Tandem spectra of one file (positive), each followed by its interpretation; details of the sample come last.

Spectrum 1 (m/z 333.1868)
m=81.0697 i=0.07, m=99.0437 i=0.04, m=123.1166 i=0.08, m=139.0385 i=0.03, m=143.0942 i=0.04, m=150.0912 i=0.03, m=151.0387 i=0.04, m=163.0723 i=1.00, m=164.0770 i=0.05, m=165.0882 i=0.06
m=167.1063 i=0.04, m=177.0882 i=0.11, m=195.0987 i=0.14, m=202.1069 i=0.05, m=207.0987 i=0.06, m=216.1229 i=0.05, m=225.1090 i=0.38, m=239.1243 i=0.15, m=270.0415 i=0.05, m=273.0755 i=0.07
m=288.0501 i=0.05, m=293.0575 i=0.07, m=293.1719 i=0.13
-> Likely formula C12H24N6O5 ([M+H]+, ion C12H25N6O5+). (p = 0.93). tR 221 s.
Assigned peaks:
- m/z 81.0697 C6H9+
- m/z 151.0387 C8H7O3+
- m/z 163.0723 C6H7N6+
- m/z 165.0882 C6H9N6+
- m/z 177.0882 C7H9N6+
- m/z 202.1069 C9H16NO4+
- m/z 239.1243 C9H15N6O2+ loss of C3H10O3
Ranked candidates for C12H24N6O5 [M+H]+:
- COCN(COC)c1nc(NCO)nc(N(COC)COC)n1: 0.47
- COCNc1nc(N(CO)COC)nc(N(COC)COC)n1: 0.30
- none of these: 0.23

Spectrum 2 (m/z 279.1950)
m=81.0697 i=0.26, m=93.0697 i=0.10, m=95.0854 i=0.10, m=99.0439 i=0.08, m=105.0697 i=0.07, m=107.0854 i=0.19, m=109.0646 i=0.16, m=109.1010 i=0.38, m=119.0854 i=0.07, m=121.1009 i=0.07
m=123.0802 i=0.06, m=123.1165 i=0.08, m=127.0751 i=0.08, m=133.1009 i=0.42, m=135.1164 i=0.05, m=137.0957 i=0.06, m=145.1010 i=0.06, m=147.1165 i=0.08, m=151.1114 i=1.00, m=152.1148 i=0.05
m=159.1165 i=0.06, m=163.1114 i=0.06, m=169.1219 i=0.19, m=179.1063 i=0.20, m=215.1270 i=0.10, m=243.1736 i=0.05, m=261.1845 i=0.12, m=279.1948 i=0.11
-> Composition C17H27O3+; not identified further. (p = 1.00). tR 224 s.
Assigned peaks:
- m/z 81.0697 C6H9+
- m/z 93.0697 C7H9+
- m/z 95.0854 C7H11+
- m/z 99.0439 C5H7O2+
- m/z 105.0697 C8H9+
- m/z 107.0854 C8H11+
- m/z 109.0646 C7H9O+
- m/z 109.1010 C8H13+
- m/z 119.0854 C9H11+
- m/z 123.0802 C8H11O+
- m/z 123.1165 C9H15+
- m/z 127.0751 C7H11O2+
- m/z 133.1009 C10H13+
- m/z 135.1164 C10H15+
- m/z 137.0957 C9H13O+
- m/z 145.1010 C11H13+
- m/z 147.1165 C11H15+
- m/z 151.1114 C10H15O+
- m/z 159.1165 C12H15+
- m/z 163.1114 C11H15O+
- m/z 169.1219 C10H17O2+
- m/z 179.1063 C11H15O2+
- m/z 243.1736 C17H23O+ loss of 2 H2O
- m/z 261.1845 C17H25O2+ loss of H2O
- m/z 279.1948 C17H27O3+ precursor

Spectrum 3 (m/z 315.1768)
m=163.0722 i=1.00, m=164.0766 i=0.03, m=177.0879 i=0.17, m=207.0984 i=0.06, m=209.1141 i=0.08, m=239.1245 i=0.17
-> Composition C12H23N6O4+; not identified further. This ion alone may not settle the call. (p = 0.95). tR 226 s.
Assigned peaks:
- m/z 163.0722 C6H7N6+
- m/z 209.1141 C8H13N6O+
- m/z 239.1245 C9H15N6O2+ loss of C3H8O2

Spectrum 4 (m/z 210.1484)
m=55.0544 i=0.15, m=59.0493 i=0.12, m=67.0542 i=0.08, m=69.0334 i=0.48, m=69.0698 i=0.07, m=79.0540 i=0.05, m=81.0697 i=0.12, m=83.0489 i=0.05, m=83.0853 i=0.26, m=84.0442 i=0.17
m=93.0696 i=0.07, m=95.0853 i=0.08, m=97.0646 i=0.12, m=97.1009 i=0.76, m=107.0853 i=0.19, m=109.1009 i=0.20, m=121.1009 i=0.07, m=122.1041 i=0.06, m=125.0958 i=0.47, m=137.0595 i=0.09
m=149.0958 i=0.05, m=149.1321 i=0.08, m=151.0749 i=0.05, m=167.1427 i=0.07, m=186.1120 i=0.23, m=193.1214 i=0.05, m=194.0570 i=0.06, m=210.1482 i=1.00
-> Best ion formula, uncertain: C12H20NO2+. (p = 0.78). tR 216 s.
Assigned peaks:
- m/z 55.0544 C4H7+
- m/z 59.0493 C3H7O+
- m/z 67.0542 C5H7+
- m/z 69.0334 C4H5O+
- m/z 69.0698 C5H9+
- m/z 79.0540 C6H7+
- m/z 81.0697 C6H9+
- m/z 83.0489 C5H7O+
- m/z 83.0853 C6H11+
- m/z 84.0442 C4H6NO+
- m/z 93.0696 C7H9+
- m/z 95.0853 C7H11+
- m/z 97.0646 C6H9O+
- m/z 97.1009 C7H13+
- m/z 107.0853 C8H11+
- m/z 109.1009 C8H13+
- m/z 125.0958 C8H13O+ loss of C4H7NO
- m/z 137.0595 C8H9O2+ loss of C4H11N
- m/z 149.0958 C10H13O+ loss of C2H7NO
- m/z 149.1321 C11H17+ loss of CH3NO2
- m/z 151.0749 C9H11O2+ loss of C3H9N
- m/z 167.1427 C11H19O+ loss of HNCO
- m/z 193.1214 C12H17O2+ loss of NH3
- m/z 210.1482 C12H20NO2+ precursor

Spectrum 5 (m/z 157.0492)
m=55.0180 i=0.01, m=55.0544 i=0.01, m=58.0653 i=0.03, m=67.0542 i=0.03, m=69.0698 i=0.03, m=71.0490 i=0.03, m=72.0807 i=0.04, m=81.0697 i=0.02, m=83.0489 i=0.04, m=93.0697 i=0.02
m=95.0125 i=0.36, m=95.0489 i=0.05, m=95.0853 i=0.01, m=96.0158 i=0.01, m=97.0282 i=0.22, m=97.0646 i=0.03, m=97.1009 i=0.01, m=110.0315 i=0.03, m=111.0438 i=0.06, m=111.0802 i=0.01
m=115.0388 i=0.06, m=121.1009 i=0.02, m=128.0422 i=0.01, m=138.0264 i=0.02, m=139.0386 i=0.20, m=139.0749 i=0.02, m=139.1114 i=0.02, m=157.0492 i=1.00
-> Composition C7H9O4+; not identified further. (p = 1.00). tR 222 s.
Assigned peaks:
- m/z 67.0542 C5H7+ loss of C2H2O4
- m/z 69.0698 C5H9+ loss of C2O4
- m/z 71.0490 C4H7O+ loss of C3H2O3
- m/z 83.0489 C5H7O+ loss of C2H2O3
- m/z 95.0125 C5H3O2+ loss of C2H6O2
- m/z 95.0489 C6H7O+ loss of CH2O3
- m/z 97.0282 C5H5O2+ loss of C2H4O2
- m/z 111.0438 C6H7O2+ loss of CH2O2
- m/z 115.0388 C5H7O3+ loss of C2H2O
- m/z 139.0386 C7H7O3+ loss of H2O
- m/z 157.0492 C7H9O4+ precursor

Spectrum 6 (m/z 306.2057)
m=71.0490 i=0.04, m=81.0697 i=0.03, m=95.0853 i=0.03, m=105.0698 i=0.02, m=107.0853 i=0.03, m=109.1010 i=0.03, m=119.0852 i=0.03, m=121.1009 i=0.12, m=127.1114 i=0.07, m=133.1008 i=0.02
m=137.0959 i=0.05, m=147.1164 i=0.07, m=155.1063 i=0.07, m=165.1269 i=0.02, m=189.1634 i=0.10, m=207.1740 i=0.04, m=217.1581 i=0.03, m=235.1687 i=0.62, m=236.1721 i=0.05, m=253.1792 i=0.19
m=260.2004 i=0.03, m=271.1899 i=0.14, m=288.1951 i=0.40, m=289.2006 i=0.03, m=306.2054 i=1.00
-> Composition C18H28NO3+; not identified further. (p = 1.00). tR 227 s.
Assigned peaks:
- m/z 71.0490 C4H7O+
- m/z 81.0697 C6H9+
- m/z 95.0853 C7H11+
- m/z 107.0853 C8H11+
- m/z 109.1010 C8H13+
- m/z 119.0852 C9H11+
- m/z 127.1114 C8H15O+
- m/z 137.0959 C9H13O+
- m/z 147.1164 C11H15+
- m/z 155.1063 C9H15O2+
- m/z 189.1634 C14H21+
- m/z 207.1740 C14H23O+ loss of C4H5NO2
- m/z 217.1581 C15H21O+ loss of C3H7NO2
- m/z 235.1687 C15H23O2+ loss of C3H5NO
- m/z 253.1792 C15H25O3+ loss of C3H3N
- m/z 260.2004 C17H26NO+ loss of CH2O2
- m/z 288.1951 C18H26NO2+ loss of H2O
- m/z 306.2054 C18H28NO3+ precursor

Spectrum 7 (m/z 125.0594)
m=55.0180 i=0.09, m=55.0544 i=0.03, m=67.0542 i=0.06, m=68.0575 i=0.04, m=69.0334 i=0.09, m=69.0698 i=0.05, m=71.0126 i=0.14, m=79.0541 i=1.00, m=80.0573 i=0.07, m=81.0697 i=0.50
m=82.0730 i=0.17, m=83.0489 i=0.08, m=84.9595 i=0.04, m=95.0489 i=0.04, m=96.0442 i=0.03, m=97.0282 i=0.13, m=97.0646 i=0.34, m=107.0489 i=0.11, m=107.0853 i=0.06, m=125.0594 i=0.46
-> Composition C7H9O2+; not identified further. (p = 0.99). tR 230 s.
Assigned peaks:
- m/z 55.0180 C3H3O+ loss of C4H6O
- m/z 67.0542 C5H7+ loss of C2H2O2
- m/z 69.0334 C4H5O+ loss of C3H4O
- m/z 69.0698 C5H9+ loss of C2O2
- m/z 71.0126 C3H3O2+ loss of C4H6
- m/z 79.0541 C6H7+ loss of CH2O2
- m/z 81.0697 C6H9+ loss of CO2
- m/z 83.0489 C5H7O+ loss of C2H2O
- m/z 95.0489 C6H7O+ loss of CH2O
- m/z 97.0282 C5H5O2+ loss of C2H4
- m/z 97.0646 C6H9O+ loss of CO
- m/z 107.0489 C7H7O+ loss of H2O
- m/z 125.0594 C7H9O2+ precursor

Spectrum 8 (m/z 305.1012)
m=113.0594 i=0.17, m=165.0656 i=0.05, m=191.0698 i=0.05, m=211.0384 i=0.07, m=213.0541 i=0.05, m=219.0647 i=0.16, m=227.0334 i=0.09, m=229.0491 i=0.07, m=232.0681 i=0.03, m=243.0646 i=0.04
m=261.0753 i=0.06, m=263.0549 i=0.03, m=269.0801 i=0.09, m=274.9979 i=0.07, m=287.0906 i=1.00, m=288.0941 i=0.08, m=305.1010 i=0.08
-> Likely formula C16H16O6 ([M+H]+, ion C16H17O6+). (p = 0.99). tR 218 s.
Assigned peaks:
- m/z 113.0594 C6H9O2+
- m/z 191.0698 C11H11O3+
- m/z 211.0384 C13H7O3+ loss of C3H10O3
- m/z 213.0541 C13H9O3+ loss of C3H8O3
- m/z 219.0647 C12H11O4+ loss of C4H6O2
- m/z 227.0334 C13H7O4+ loss of C3H10O2
- m/z 229.0491 C13H9O4+ loss of C3H8O2
- m/z 243.0646 C14H11O4+ loss of C2H6O2
- m/z 261.0753 C14H13O5+ loss of C2H4O
- m/z 269.0801 C16H13O4+ loss of 2 H2O
- m/z 287.0906 C16H15O5+ loss of H2O
- m/z 305.1010 C16H17O6+ precursor

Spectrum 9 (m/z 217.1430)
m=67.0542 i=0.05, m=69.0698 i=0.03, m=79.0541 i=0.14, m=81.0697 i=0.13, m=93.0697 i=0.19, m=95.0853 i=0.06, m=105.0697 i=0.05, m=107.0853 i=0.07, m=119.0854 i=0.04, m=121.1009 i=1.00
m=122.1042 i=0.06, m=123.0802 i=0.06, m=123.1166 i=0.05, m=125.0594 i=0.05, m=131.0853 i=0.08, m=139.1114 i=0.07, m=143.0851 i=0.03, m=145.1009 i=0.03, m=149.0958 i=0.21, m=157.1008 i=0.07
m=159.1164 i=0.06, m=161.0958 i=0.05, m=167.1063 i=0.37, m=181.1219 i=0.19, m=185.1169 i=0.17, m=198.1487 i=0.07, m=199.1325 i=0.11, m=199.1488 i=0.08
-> Likely formula C11H20O4 ([M+H]+, ion C11H21O4+). (p = 0.96). tR 225 s.
Assigned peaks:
- m/z 67.0542 C5H7+
- m/z 79.0541 C6H7+
- m/z 81.0697 C6H9+
- m/z 93.0697 C7H9+
- m/z 95.0853 C7H11+
- m/z 105.0697 C8H9+
- m/z 107.0853 C8H11+
- m/z 119.0854 C9H11+ loss of C2H10O4
- m/z 123.0802 C8H11O+ loss of C3H10O3
- m/z 123.1166 C9H15+ loss of C2H6O4
- m/z 131.0853 C10H11+ loss of CH10O4
- m/z 139.1114 C9H15O+ loss of C2H6O3
- m/z 149.0958 C10H13O+ loss of CH8O3
- m/z 167.1063 C10H15O2+ loss of CH6O2
- m/z 181.1219 C11H17O2+ loss of 2 H2O
- m/z 185.1169 C10H17O3+ loss of CH4O
- m/z 199.1325 C11H19O3+ loss of H2O

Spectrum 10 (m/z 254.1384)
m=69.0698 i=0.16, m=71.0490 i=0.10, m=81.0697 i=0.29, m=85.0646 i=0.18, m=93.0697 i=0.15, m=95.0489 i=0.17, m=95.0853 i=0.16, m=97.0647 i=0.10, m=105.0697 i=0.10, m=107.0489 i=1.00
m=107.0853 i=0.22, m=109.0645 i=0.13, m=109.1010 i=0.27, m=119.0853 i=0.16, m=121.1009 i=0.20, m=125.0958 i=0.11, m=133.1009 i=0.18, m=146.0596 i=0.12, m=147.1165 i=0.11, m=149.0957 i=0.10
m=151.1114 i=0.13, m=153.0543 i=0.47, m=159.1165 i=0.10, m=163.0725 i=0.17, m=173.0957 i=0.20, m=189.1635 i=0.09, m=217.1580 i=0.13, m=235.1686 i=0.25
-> Likely formula C13H16O4 ([M+NH4]+, ion C13H20NO4+). (p = 0.97). tR 221 s.
Assigned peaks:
- m/z 69.0698 C5H9+
- m/z 71.0490 C4H7O+
- m/z 81.0697 C6H9+
- m/z 85.0646 C5H9O+
- m/z 93.0697 C7H9+
- m/z 95.0489 C6H7O+
- m/z 95.0853 C7H11+
- m/z 97.0647 C6H9O+
- m/z 105.0697 C8H9+
- m/z 107.0489 C7H7O+
- m/z 107.0853 C8H11+
- m/z 109.0645 C7H9O+
- m/z 109.1010 C8H13+
- m/z 119.0853 C9H11+
- m/z 125.0958 C8H13O+
- m/z 133.1009 C10H13+
- m/z 147.1165 C11H15+
- m/z 149.0957 C10H13O+
- m/z 151.1114 C10H15O+
- m/z 153.0543 C8H9O3+
- m/z 159.1165 C12H15+ loss of CH5NO4
- m/z 173.0957 C12H13O+ loss of CH7NO3
Ranked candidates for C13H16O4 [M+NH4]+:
- 2-[4-[(E)-4-hydroxy-3-methylbut-2-enoxy]phenyl]acetic acid, CC(=CCOc1ccc(CC(=O)O)cc1)CO: 0.13
- none of these: 0.87

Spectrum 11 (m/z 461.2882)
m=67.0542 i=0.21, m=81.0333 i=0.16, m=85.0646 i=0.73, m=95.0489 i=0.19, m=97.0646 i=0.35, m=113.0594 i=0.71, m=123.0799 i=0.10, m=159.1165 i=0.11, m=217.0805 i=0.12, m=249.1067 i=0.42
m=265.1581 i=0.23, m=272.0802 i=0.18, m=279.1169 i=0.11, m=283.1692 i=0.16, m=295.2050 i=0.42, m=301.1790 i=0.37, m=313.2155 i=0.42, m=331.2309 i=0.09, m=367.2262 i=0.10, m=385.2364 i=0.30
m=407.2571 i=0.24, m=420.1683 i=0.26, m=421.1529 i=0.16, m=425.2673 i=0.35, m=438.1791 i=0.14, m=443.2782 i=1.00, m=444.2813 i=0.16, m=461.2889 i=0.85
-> Composition C27H41O6+; not identified further. (p = 1.00). tR 218 s.
Assigned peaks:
- m/z 67.0542 C5H7+
- m/z 81.0333 C5H5O+
- m/z 85.0646 C5H9O+
- m/z 95.0489 C6H7O+
- m/z 97.0646 C6H9O+
- m/z 113.0594 C6H9O2+
- m/z 123.0799 C8H11O+
- m/z 159.1165 C12H15+
- m/z 283.1692 C19H23O2+
- m/z 295.2050 C21H27O+
- m/z 301.1790 C19H25O3+
- m/z 313.2155 C21H29O2+
- m/z 367.2262 C24H31O3+ loss of C3H10O3
- m/z 385.2364 C24H33O4+ loss of C3H8O2
- m/z 407.2571 C27H35O3+ loss of 3 H2O
- m/z 425.2673 C27H37O4+ loss of 2 H2O
- m/z 443.2782 C27H39O5+ loss of H2O
- m/z 461.2889 C27H41O6+ precursor

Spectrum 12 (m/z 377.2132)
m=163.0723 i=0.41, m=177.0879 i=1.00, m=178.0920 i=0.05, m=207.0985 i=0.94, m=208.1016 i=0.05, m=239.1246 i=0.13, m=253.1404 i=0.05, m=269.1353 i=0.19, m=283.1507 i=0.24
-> [M+H]+ of C14H28N6O6; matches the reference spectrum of COCN(CO)c1nc(N(COC)COC)nc(N(COC)COC)n1. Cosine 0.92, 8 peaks. tR 230 s.
Assigned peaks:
- m/z 163.0723 C6H7N6+
- m/z 177.0879 C7H9N6+
- m/z 207.0985 C8H11N6O+
- m/z 283.1507 C11H19N6O3+ loss of C3H10O3

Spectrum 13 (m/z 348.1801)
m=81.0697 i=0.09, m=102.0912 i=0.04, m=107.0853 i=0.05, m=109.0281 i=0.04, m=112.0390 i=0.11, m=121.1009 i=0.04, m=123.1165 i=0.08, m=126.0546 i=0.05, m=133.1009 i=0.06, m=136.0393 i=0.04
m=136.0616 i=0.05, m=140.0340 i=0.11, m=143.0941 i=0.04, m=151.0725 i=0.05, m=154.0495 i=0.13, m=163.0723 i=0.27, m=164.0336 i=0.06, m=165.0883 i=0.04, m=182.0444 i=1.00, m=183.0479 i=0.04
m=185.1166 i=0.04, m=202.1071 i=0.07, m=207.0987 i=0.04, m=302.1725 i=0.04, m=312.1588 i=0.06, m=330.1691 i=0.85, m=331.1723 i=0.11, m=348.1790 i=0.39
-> Likely formula C19H25NO5 ([M+H]+, ion C19H26NO5+). (p = 0.96). tR 220 s.
Assigned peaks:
- m/z 81.0697 C6H9+
- m/z 102.0912 C5H12NO+
- m/z 107.0853 C8H11+
- m/z 109.0281 C6H5O2+
- m/z 112.0390 C5H6NO2+
- m/z 123.1165 C9H15+
- m/z 126.0546 C6H8NO2+
- m/z 133.1009 C10H13+
- m/z 136.0393 C7H6NO2+
- m/z 140.0340 C6H6NO3+
- m/z 154.0495 C7H8NO3+
- m/z 164.0336 C8H6NO3+
- m/z 182.0444 C8H8NO4+
- m/z 202.1071 C9H16NO4+
- m/z 312.1588 C19H22NO3+ loss of 2 H2O
- m/z 330.1691 C19H24NO4+ loss of H2O
- m/z 348.1790 C19H26NO5+ precursor

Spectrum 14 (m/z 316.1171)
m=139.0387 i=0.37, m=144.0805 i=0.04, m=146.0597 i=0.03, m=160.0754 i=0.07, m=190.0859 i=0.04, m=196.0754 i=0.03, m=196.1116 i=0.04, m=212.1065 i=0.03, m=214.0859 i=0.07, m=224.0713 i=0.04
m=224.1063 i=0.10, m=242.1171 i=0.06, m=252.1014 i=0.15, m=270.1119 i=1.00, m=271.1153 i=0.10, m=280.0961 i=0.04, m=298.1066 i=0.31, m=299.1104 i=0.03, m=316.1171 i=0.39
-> Likely formula C17H17NO5 ([M+H]+, ion C17H18NO5+). (p = 0.90). tR 223 s.
Assigned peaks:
- m/z 139.0387 C7H7O3+
- m/z 144.0805 C10H10N+
- m/z 160.0754 C10H10NO+
- m/z 214.0859 C13H12NO2+
- m/z 224.1063 C15H14NO+ loss of C2H4O4
- m/z 242.1171 C15H16NO2+ loss of C2H2O3
- m/z 252.1014 C16H14NO2+ loss of CH2O2 + H2O
- m/z 270.1119 C16H16NO3+ loss of CH2O2
- m/z 280.0961 C17H14NO3+ loss of 2 H2O
- m/z 298.1066 C17H16NO4+ loss of H2O
- m/z 316.1171 C17H18NO5+ precursor

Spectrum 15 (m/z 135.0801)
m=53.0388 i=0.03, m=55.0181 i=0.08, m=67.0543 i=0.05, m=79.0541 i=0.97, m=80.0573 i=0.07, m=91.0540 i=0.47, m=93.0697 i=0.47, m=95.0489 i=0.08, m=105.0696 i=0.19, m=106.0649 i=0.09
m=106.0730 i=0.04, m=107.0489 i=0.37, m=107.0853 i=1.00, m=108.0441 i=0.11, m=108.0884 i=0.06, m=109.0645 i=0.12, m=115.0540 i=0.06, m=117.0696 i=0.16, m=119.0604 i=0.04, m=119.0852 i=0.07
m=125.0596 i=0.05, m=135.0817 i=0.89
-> Composition C9H11O+; not identified further. (p = 1.00). tR 231 s.
Assigned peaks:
- m/z 55.0181 C3H3O+ loss of C6H8
- m/z 67.0543 C5H7+ loss of C4H4O
- m/z 79.0541 C6H7+ loss of C3H4O
- m/z 91.0540 C7H7+ loss of C2H4O
- m/z 93.0697 C7H9+ loss of C2H2O
- m/z 95.0489 C6H7O+ loss of C3H4
- m/z 105.0696 C8H9+ loss of CH2O
- m/z 107.0489 C7H7O+ loss of C2H4
- m/z 107.0853 C8H11+ loss of CO
- m/z 109.0645 C7H9O+ loss of C2H2
- m/z 117.0696 C9H9+ loss of H2O
- m/z 135.0817 C9H11O+ precursor

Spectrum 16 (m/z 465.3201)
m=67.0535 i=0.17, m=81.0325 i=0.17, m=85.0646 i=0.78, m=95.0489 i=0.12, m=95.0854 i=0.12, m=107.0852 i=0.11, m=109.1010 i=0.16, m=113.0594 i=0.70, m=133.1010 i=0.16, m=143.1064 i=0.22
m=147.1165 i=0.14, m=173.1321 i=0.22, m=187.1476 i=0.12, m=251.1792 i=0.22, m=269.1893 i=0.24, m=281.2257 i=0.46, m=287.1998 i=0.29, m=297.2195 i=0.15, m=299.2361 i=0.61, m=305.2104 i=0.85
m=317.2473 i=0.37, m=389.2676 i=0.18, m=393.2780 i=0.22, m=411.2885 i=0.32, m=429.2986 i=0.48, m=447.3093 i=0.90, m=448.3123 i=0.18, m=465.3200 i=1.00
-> Composition C27H45O6+; not identified further. Class: Steroids and steroid derivatives. (p = 1.00). tR 220 s.
Assigned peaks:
- m/z 67.0535 C5H7+
- m/z 81.0325 C5H5O+
- m/z 85.0646 C5H9O+
- m/z 95.0489 C6H7O+
- m/z 95.0854 C7H11+
- m/z 107.0852 C8H11+
- m/z 109.1010 C8H13+
- m/z 113.0594 C6H9O2+
- m/z 133.1010 C10H13+
- m/z 143.1064 C8H15O2+
- m/z 147.1165 C11H15+
- m/z 173.1321 C13H17+
- m/z 187.1476 C14H19+
- m/z 251.1792 C19H23+
- m/z 287.1998 C19H27O2+
- m/z 299.2361 C21H31O+
- m/z 305.2104 C19H29O3+
- m/z 317.2473 C21H33O2+
- m/z 389.2676 C24H37O4+ loss of C3H8O2
- m/z 393.2780 C27H37O2+ loss of H8O4
- m/z 411.2885 C27H39O3+ loss of 3 H2O
- m/z 429.2986 C27H41O4+ loss of 2 H2O
- m/z 447.3093 C27H43O5+ loss of H2O
- m/z 465.3200 C27H45O6+ precursor

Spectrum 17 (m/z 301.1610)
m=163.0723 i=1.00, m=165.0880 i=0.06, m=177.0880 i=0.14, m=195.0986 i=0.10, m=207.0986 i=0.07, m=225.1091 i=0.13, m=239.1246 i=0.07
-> Likely formula C11H20N6O4 ([M+H]+, ion C11H21N6O4+). (p = 0.94). tR 221 s.
Assigned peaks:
- m/z 163.0723 C6H7N6+
- m/z 165.0880 C6H9N6+
- m/z 195.0986 C7H11N6O+
- m/z 207.0986 C8H11N6O+ loss of C3H10O3
- m/z 225.1091 C8H13N6O2+ loss of C3H8O2
- m/z 239.1246 C9H15N6O2+ loss of C2H6O2
Ranked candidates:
- COCNc1nc(N(CO)COC)nc(N(CO)COC)n1 as [M+H-H2O]+: 0.18
- COCNc1nc(NC(C)=O)nc(N(COC)COC)n1 as [M+H]+: 0.07
- COCN(CO)c1nc(NCO)nc(N(COC)COC)n1 as [M+H-H2O]+: 0.06
- COCNc1nc(N(C)COC)nc(N(C=O)COC)n1 as [M+H]+: 0.04
- none of these: 0.65

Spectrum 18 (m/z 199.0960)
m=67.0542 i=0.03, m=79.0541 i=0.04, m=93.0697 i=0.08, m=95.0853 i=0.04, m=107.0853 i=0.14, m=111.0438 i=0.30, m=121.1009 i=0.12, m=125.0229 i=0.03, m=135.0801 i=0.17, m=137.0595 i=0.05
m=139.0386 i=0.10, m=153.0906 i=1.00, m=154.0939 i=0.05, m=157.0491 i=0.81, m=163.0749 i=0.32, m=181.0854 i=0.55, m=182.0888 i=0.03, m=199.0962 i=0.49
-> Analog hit: Frequentin | CCCC=CC=CC1CC(O)C(O)C(=O)C1C=O | [M+H]+ | delta -54.0470 | -C4H6. Formula C10H14O4, [M+H]+. The scaffold is a hypothesis. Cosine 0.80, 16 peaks. tR 217 s.
Assigned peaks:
- m/z 67.0542 C5H7+
- m/z 79.0541 C6H7+
- m/z 93.0697 C7H9+
- m/z 107.0853 C8H11+ loss of C2H4O4
- m/z 111.0438 C6H7O2+ loss of C4H8O2
- m/z 135.0801 C9H11O+ loss of CH2O2 + H2O
- m/z 139.0386 C7H7O3+ loss of C3H8O
- m/z 153.0906 C9H13O2+ loss of CH2O2
- m/z 157.0491 C7H9O4+ loss of C3H6
- m/z 163.0749 C10H11O2+ loss of 2 H2O
- m/z 181.0854 C10H13O3+ loss of H2O
- m/z 199.0962 C10H15O4+ precursor

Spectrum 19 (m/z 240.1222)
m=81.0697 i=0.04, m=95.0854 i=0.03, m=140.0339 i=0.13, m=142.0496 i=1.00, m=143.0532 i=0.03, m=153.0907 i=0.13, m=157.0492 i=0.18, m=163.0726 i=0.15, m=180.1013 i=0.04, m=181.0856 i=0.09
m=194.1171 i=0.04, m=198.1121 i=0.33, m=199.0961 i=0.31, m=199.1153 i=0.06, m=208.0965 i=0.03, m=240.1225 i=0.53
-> Composition C12H18NO4+; not identified further. (p = 0.99). tR 224 s.
Assigned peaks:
- m/z 81.0697 C6H9+
- m/z 140.0339 C6H6NO3+
- m/z 142.0496 C6H8NO3+ loss of C6H10O
- m/z 153.0907 C9H13O2+ loss of C3H5NO2
- m/z 157.0492 C7H9O4+ loss of C5H9N
- m/z 180.1013 C10H14NO2+ loss of C2H4O2
- m/z 181.0856 C10H13O3+ loss of C2H5NO
- m/z 198.1121 C10H16NO3+ loss of C2H2O
- m/z 199.0961 C10H15O4+ loss of C2H3N
- m/z 240.1225 C12H18NO4+ precursor

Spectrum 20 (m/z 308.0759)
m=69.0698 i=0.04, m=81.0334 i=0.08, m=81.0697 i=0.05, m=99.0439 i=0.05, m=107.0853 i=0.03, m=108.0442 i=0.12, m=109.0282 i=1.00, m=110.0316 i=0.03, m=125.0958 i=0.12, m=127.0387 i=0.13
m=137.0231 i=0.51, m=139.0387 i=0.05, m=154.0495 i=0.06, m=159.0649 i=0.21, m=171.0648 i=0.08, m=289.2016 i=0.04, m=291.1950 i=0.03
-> Best ion formula, uncertain: C14H14NO7+. (p = 0.78). tR 225 s.
Assigned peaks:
- m/z 81.0334 C5H5O+
- m/z 81.0697 C6H9+
- m/z 99.0439 C5H7O2+
- m/z 108.0442 C6H6NO+
- m/z 109.0282 C6H5O2+
- m/z 127.0387 C6H7O3+
- m/z 137.0231 C7H5O3+
- m/z 139.0387 C7H7O3+
- m/z 154.0495 C7H8NO3+
- m/z 171.0648 C8H11O4+

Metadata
Sample origin: Alternaria
Instrument: Q Exactive
Preparation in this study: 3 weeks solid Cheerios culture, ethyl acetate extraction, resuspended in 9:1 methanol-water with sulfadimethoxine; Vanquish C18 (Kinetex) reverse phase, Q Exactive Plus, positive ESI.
Extract: ethyl acetate
Method: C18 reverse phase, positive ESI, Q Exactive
Time: 3 weeks
Material: fungal culture extract
Study: Chemical and Genetic Fungal Diversity
Keywords: LCMS, ALTERNARIA
